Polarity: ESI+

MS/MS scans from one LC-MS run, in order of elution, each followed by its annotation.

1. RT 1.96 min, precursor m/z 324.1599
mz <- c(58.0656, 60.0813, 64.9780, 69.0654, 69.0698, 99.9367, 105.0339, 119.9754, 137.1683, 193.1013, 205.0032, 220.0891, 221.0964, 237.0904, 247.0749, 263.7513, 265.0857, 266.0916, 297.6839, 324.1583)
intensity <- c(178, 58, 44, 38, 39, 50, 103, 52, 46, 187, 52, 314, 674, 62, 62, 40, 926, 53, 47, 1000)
annotation <- c("C3H8N+", "C3H10N+", NA, NA, "C5H9+", NA, "C7H5O+", NA, NA, "C15H13+ (C5H9NO3 lost)", NA, "C16H12O+•", "C16H13O+ (C4H9NO2 lost)", "C16H13O2+ (C4H9NO lost)", "C17H11O2+ (C3H11NO lost)", NA, "C17H13O3+ (C3H9N lost)", NA, NA, "C20H22NO3+ precursor")
ID: Composition C20H22NO3+; not identified further. (p = 1.00)

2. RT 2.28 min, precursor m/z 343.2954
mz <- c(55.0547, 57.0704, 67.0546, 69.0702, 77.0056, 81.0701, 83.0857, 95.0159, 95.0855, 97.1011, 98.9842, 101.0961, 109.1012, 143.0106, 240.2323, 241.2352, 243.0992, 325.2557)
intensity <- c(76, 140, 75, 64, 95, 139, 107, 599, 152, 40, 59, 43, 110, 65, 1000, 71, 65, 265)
annotation <- c("C4H7+", "C4H9+", "C5H7+", "C5H9+", NA, "C6H9+", "C6H11+", NA, "C7H11+", "C7H13+", NA, "C6H13O+", "C8H13+", NA, "C15H30NO+ (C4H9NO2 lost)", NA, NA, NA)
ID: Composition C19H39N2O3+; not identified further. Class: Carboxylic acids and derivatives. (p = 1.00)

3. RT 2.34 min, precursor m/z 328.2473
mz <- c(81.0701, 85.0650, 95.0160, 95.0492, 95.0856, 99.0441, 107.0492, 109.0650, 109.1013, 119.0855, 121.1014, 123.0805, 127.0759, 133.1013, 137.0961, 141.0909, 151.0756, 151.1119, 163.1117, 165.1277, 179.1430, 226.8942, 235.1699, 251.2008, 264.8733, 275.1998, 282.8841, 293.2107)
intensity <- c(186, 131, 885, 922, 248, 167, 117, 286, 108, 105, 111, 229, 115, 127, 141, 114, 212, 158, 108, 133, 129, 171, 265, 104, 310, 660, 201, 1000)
annotation <- c("C6H9+", "C5H9O+", NA, "C6H7O+", "C7H11+", "C5H7O2+", "C7H7O+", "C7H9O+", "C8H13+", "C9H11+", "C9H13+", "C8H11O+", "C7H11O2+", "C10H13+ (C8H21NO4 lost)", "C9H13O+ (C9H21NO3 lost)", "C8H13O2+ (C10H21NO2 lost)", "C9H11O2+ (C9H23NO2 lost)", "C10H15O+ (C8H19NO3 lost)", "C11H15O+ (C7H19NO3 lost)", "C11H17O+ (C7H17NO3 lost)", "C12H19O+ (C6H15NO3 lost)", NA, "C15H23O2+ (C3H11NO2 lost)", "C16H27O2+ (C2H7NO2 lost)", NA, "C18H27O2+ (2 H2O + NH3 lost)", NA, "C18H29O3+ (H2O + NH3 lost)")
ID: Ion C18H34NO4+, likely [M+NH4]+ of C18H30O4; structure open. (p = 0.92)

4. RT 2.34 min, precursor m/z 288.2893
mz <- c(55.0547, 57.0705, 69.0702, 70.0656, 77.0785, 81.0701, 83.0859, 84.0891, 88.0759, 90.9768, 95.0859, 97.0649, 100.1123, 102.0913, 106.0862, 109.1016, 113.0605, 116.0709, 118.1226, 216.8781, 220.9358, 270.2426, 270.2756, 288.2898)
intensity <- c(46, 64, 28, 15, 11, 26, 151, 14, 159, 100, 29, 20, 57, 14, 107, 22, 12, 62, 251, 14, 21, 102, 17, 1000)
annotation <- c("C4H7+", "C4H9+", "C5H9+", NA, NA, "C6H9+", "C6H11+", NA, NA, NA, "C7H11+ (C10H27NO2 lost)", "C6H9O+ (C11H29NO lost)", NA, NA, NA, "C8H13+ (C9H25NO2 lost)", NA, NA, NA, NA, NA, NA, NA, "C17H38NO2+ precursor")
ID: Composition C17H38NO2+; not identified further. (p = 1.00)

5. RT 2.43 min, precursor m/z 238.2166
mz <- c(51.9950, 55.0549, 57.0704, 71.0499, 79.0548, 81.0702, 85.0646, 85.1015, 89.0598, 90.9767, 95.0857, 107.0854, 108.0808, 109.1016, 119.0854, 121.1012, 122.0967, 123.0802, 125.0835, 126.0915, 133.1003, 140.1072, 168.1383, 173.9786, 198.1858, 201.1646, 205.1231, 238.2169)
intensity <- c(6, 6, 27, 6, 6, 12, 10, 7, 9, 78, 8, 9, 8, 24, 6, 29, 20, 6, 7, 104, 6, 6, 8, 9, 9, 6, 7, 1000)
annotation <- c(NA, "C4H7+ (C11H21NO lost)", "C4H9+ (C11H19NO lost)", "C4H7O+ (C11H21N lost)", "C6H7+ (C9H21NO lost)", "C6H9+ (C9H19NO lost)", "C5H9O+ (C10H19N lost)", "C6H13+ (C9H15NO lost)", NA, NA, "C7H11+ (C8H17NO lost)", "C8H11+ (C7H17NO lost)", "C7H10N+ (C8H18O lost)", "C8H13+ (C7H15NO lost)", "C9H11+ (C6H17NO lost)", "C9H13+ (C6H15NO lost)", "C8H12N+ (C7H16O lost)", "C8H11O+ (C7H17N lost)", NA, "C7H12NO+ (C8H16 lost)", NA, "C8H14NO+ (C7H14 lost)", "C10H18NO+ (C5H10 lost)", NA, "C12H24NO+ (C3H4 lost)", NA, NA, "C15H28NO+ precursor")
ID: Composition C15H28NO+; not identified further. (p = 0.97)

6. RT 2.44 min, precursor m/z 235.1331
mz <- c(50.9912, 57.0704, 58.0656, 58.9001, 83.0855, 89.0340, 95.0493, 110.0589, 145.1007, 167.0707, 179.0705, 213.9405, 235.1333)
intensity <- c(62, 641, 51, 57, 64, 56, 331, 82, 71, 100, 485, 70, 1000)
annotation <- c(NA, "C4H9+ (C10H10O3 lost)", NA, NA, "C6H11+ (C8H8O3 lost)", NA, "C6H7O+ (C8H12O2 lost)", NA, "C11H13+ (C3H6O3 lost)", "C9H11O3+ (C5H8 lost)", "C10H11O3+ (C4H8 lost)", NA, "C14H19O3+ precursor")
ID: Composition C14H19O3+; not identified further. (p = 0.94)

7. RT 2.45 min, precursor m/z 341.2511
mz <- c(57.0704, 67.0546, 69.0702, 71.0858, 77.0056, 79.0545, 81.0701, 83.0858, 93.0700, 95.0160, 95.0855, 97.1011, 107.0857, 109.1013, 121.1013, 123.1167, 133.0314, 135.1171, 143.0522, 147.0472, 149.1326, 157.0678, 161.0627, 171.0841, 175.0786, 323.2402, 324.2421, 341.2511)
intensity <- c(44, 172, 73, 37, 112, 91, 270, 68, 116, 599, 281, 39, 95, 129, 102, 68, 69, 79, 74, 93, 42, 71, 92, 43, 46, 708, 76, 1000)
annotation <- c("C4H9+", "C5H7+", "C5H9+", "C5H11+", "C2H5OS+", "C6H7+", "C6H9+", "C6H11+", "C7H9+", "C2H7O2S+", "C7H11+", "C7H13+", "C8H11+", "C8H13+", "C9H13+", "C9H15+", "C5H9O2S+", "C10H15+", "C7H11OS+ (C13H26O lost)", "C6H11O2S+ (C14H26 lost)", "C11H17+ (C9H20O2S lost)", "C8H13OS+ (C12H24O lost)", "C7H13O2S+ (C13H24 lost)", "C9H15OS+ (C11H22O lost)", "C8H15O2S+ (C12H22 lost)", "C20H35OS+ (H2O lost)", NA, "C20H37O2S+ precursor")
ID: Level 4: C20H37O2S+.

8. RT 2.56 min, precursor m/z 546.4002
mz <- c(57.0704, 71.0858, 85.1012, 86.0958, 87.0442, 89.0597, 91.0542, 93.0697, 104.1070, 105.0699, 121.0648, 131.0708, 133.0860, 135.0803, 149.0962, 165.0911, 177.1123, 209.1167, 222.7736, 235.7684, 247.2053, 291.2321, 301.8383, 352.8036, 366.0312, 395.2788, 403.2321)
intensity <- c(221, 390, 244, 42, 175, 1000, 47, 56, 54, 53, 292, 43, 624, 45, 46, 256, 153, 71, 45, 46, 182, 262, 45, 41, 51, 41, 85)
annotation <- c("C4H9+", "C5H11+", "C6H13+", NA, "C4H7O2+", NA, "C7H7+", "C7H9+", NA, "C8H9+", "C8H9O+", "C6H11O3+", NA, "C9H11O+", "C10H13O+", "C10H13O2+", NA, "C12H17O3+", NA, NA, "C17H27O+", "C19H31O2+", NA, NA, NA, NA, "C20H35O8+ (C9H21N lost)")
ID: Composition C29H56NO8+; not identified further. Class: Phenol ethers. (p = 1.00)

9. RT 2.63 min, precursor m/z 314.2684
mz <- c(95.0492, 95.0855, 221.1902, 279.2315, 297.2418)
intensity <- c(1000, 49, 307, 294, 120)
annotation <- c("C6H7O+", "C7H11+", "C15H25O+ (C3H11NO2 lost)", "C18H31O2+ (H2O + NH3 lost)", "C18H33O3+ (NH3 lost)")
ID: Composition C18H36NO3+; not identified further. (p = 1.00)

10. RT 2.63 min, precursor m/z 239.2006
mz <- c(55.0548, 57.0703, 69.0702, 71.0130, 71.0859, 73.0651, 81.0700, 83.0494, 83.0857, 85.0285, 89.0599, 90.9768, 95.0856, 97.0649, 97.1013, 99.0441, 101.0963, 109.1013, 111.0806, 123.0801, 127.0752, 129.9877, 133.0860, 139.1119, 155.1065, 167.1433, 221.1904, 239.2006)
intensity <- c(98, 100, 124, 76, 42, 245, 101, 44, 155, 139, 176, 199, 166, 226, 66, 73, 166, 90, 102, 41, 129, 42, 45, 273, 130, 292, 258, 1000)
annotation <- c("C4H7+ (C11H20O2 lost)", "C4H9+ (C11H18O2 lost)", "C5H9+ (C10H18O2 lost)", "C3H3O2+ (C12H24 lost)", "C5H11+ (C10H16O2 lost)", "C4H9O+ (C11H18O lost)", "C6H9+ (C9H18O2 lost)", "C5H7O+ (C10H20O lost)", "C6H11+ (C9H16O2 lost)", "C4H5O2+ (C11H22 lost)", NA, NA, "C7H11+ (C8H16O2 lost)", "C6H9O+ (C9H18O lost)", "C7H13+ (C8H14O2 lost)", "C5H7O2+ (C10H20 lost)", "C6H13O+ (C9H14O lost)", "C8H13+ (C7H14O2 lost)", "C7H11O+ (C8H16O lost)", "C8H11O+ (C7H16O lost)", "C7H11O2+ (C8H16 lost)", NA, NA, "C9H15O+ (C6H12O lost)", "C9H15O2+ (C6H12 lost)", "C11H19O+ (C4H8O lost)", "C15H25O+ (H2O lost)", "C15H27O2+ precursor")
ID: Composition C15H27O2+; not identified further. (p = 1.00)

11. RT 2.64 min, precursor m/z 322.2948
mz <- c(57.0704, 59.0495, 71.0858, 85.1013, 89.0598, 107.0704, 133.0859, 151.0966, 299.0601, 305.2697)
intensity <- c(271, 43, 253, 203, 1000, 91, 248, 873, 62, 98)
annotation <- c("C4H9+", "C3H7O+", "C5H11+", "C6H13+", NA, "C4H11O3+", NA, "C6H15O4+ (C11H25N lost)", NA, "C17H37O4+ (NH3 lost)")
ID: Ion C17H40NO4+, likely [M+NH4]+ of C17H36O4; structure open. Class: Organooxygen compounds. (p = 0.99).
Chance of each structure for C17H36O4 [M+NH4]+: 0.56 2-[2-(2-undecoxyethoxy)ethoxy]ethanol, CCCCCCCCCCCOCCOCCOCCO | 0.44 something else

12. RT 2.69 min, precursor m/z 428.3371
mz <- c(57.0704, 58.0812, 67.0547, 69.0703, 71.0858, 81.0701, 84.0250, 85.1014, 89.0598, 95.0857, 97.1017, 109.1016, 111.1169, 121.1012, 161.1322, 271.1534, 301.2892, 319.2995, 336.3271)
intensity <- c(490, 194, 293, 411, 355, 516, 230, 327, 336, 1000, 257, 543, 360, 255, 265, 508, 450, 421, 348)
annotation <- c("C4H9+", NA, "C5H7+", "C5H9+", "C5H11+", "C6H9+", NA, "C6H13+", NA, "C7H11+", "C7H13+", "C8H13+", "C8H15+", "C9H13+", "C12H17+", "C14H23O5+ (C10H23N lost)", "C22H37+ (C2H9NO5 lost)", "C22H39O+ (C2H7NO4 lost)", "C22H42NO+ (C2H4O4 lost)")
ID: Composition C24H46NO5+; not identified further. (p = 0.99)

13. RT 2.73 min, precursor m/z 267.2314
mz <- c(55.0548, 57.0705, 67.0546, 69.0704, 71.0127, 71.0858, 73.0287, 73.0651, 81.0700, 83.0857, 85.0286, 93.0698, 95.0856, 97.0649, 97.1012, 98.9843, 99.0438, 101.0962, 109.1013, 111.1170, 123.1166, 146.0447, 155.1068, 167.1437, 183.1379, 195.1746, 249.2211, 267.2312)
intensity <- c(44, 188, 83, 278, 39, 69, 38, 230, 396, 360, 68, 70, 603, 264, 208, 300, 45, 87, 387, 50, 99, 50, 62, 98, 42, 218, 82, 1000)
annotation <- c("C4H7+", "C4H9+", "C5H7+", "C5H9+ (C12H22O2 lost)", "C3H3O2+ (C14H28 lost)", "C5H11+ (C12H20O2 lost)", "C3H5O2+ (C14H26 lost)", "C4H9O+ (C13H22O lost)", "C6H9+ (C11H22O2 lost)", "C6H11+ (C11H20O2 lost)", "C4H5O2+ (C13H26 lost)", "C7H9+ (C10H22O2 lost)", "C7H11+ (C10H20O2 lost)", "C6H9O+ (C11H22O lost)", "C7H13+ (C10H18O2 lost)", NA, "C5H7O2+ (C12H24 lost)", "C6H13O+ (C11H18O lost)", "C8H13+ (C9H18O2 lost)", "C8H15+ (C9H16O2 lost)", "C9H15+ (C8H16O2 lost)", NA, "C9H15O2+ (C8H16 lost)", "C11H19O+ (C6H12O lost)", "C11H19O2+ (C6H12 lost)", "C13H23O+ (C4H8O lost)", "C17H29O+ (H2O lost)", "C17H31O2+ precursor")
ID: Composition C17H31O2+; not identified further. (p = 0.98)

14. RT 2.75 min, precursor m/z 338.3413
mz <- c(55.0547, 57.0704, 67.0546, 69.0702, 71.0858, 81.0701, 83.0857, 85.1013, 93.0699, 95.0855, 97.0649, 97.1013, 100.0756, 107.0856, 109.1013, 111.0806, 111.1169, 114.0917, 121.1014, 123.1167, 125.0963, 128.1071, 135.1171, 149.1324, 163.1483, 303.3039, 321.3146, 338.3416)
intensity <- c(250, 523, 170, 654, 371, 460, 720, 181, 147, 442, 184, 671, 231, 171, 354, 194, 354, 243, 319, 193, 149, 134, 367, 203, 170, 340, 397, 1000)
annotation <- c("C4H7+", "C4H9+", "C5H7+", "C5H9+", "C5H11+", "C6H9+", "C6H11+", "C6H13+", "C7H9+", "C7H11+", "C6H9O+", "C7H13+", "C5H10NO+", "C8H11+", "C8H13+", "C7H11O+", "C8H15+", "C6H12NO+", "C9H13+", "C9H15+", "C8H13O+", "C7H14NO+", "C10H15+", "C11H17+ (C11H27NO lost)", "C12H19+ (C10H25NO lost)", "C22H39+ (H2O + NH3 lost)", "C22H41O+ (NH3 lost)", "C22H44NO+ precursor")
ID: Composition C22H44NO+; not identified further. Class: Fatty Acyls. (p = 1.00)

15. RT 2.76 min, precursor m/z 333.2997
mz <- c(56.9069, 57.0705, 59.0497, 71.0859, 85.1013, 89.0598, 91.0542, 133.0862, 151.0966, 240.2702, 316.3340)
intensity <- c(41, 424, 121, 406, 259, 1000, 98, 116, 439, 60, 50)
annotation <- c(NA, "C4H9+", "C3H7O+", "C5H11+", "C6H13+", NA, "C7H7+", NA, "C6H15O4+ (C13H26 lost)", NA, NA)
ID: Composition C19H41O4+; not identified further. Class: Organooxygen compounds. (p = 1.00)

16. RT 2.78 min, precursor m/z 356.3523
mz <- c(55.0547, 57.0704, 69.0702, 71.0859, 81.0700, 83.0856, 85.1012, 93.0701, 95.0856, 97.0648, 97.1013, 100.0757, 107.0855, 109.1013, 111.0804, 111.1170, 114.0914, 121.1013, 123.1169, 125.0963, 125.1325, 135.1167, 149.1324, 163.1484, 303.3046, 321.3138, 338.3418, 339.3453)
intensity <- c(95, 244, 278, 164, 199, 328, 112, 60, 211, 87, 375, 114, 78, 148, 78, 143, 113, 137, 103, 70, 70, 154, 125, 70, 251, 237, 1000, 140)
annotation <- c("C4H7+", "C4H9+", "C5H9+", "C5H11+", "C6H9+", "C6H11+", "C6H13+", "C7H9+", "C7H11+", "C6H9O+", "C7H13+", "C5H10NO+", "C8H11+", "C8H13+", "C7H11O+", "C8H15+", "C6H12NO+", "C9H13+", "C9H15+", "C8H13O+", "C9H17+", "C10H15+", "C11H17+", "C12H19+ (C10H27NO2 lost)", "C22H39+ (2 H2O + NH3 lost)", "C22H41O+ (H2O + NH3 lost)", "C22H44NO+ (H2O lost)", NA)
ID: Composition C22H46NO2+; not identified further. Class: Fatty Acyls. (p = 1.00)

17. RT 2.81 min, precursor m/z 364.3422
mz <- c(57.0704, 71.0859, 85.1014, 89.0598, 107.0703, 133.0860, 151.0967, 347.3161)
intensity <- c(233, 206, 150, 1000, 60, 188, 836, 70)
annotation <- c("C4H9+", "C5H11+", "C6H13+", NA, "C4H11O3+", NA, "C6H15O4+", "C20H43O4+ (NH3 lost)")
ID: Ion C20H46NO4+, likely [M+NH4]+ of C20H42O4; structure open. Class: Organooxygen compounds. (p = 0.96).
Chance of each structure for C20H42O4 [M+NH4]+: 0.56 2-[2-(2-tetradecoxyethoxy)ethoxy]ethanol, CCCCCCCCCCCCCCOCCOCCOCCO | 0.44 something else

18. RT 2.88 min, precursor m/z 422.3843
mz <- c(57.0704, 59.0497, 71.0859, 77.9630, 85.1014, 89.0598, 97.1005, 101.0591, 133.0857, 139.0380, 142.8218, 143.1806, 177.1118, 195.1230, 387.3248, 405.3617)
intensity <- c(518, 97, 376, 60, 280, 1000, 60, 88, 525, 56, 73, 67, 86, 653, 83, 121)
annotation <- c("C4H9+", "C3H7O+", "C5H11+", NA, "C6H13+", NA, "C7H13+", "C5H9O2+", NA, NA, NA, NA, NA, "C8H19O5+", NA, NA)
ID: Ion C23H52NO5+, likely [M+NH4]+ of C23H48O5; structure open. Class: Organooxygen compounds. (p = 0.96).
Chance of each structure for C23H48O5 [M+NH4]+: 0.54 2-[2-[2-(2-pentadecoxyethoxy)ethoxy]ethoxy]ethanol, CCCCCCCCCCCCCCCOCCOCCOCCOCCO | 0.46 something else

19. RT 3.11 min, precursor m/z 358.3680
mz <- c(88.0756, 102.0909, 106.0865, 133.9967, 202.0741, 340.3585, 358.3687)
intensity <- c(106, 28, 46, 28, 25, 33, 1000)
annotation <- c(NA, NA, NA, NA, NA, "C22H46NO+ (H2O lost)", "C22H48NO2+ precursor")
ID: Composition C22H48NO2+; not identified further. (p = 1.00)

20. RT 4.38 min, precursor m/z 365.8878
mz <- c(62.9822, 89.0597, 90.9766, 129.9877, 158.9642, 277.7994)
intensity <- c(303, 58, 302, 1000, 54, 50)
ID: Unknown.

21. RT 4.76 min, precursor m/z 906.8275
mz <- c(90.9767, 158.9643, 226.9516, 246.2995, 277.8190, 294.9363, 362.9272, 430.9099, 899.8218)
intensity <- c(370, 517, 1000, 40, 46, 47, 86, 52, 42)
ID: No annotation.

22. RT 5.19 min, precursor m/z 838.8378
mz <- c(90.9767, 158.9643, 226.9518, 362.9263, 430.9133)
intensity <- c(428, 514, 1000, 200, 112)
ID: No confident match or formula.

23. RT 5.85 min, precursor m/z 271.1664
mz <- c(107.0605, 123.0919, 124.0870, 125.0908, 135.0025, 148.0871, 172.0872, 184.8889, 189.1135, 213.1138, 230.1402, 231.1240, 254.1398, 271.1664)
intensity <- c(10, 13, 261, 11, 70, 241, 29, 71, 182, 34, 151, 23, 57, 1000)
annotation <- c("C6H7N2+ (C8H12N4 lost)", "C7H11N2+ (C7H8N4 lost)", "C6H10N3+ (C8H9N3 lost)", NA, NA, "C8H10N3+ (C6H9N3 lost)", "C10H10N3+ (C4H9N3 lost)", NA, "C10H13N4+ (C4H6N2 lost)", "C12H13N4+ (C2H6N2 lost)", "C12H16N5+ (C2H3N lost)", NA, "C14H16N5+ (NH3 lost)", "C14H19N6+ precursor")
ID: Best ion formula, uncertain: C14H19N6+. (p = 0.58)
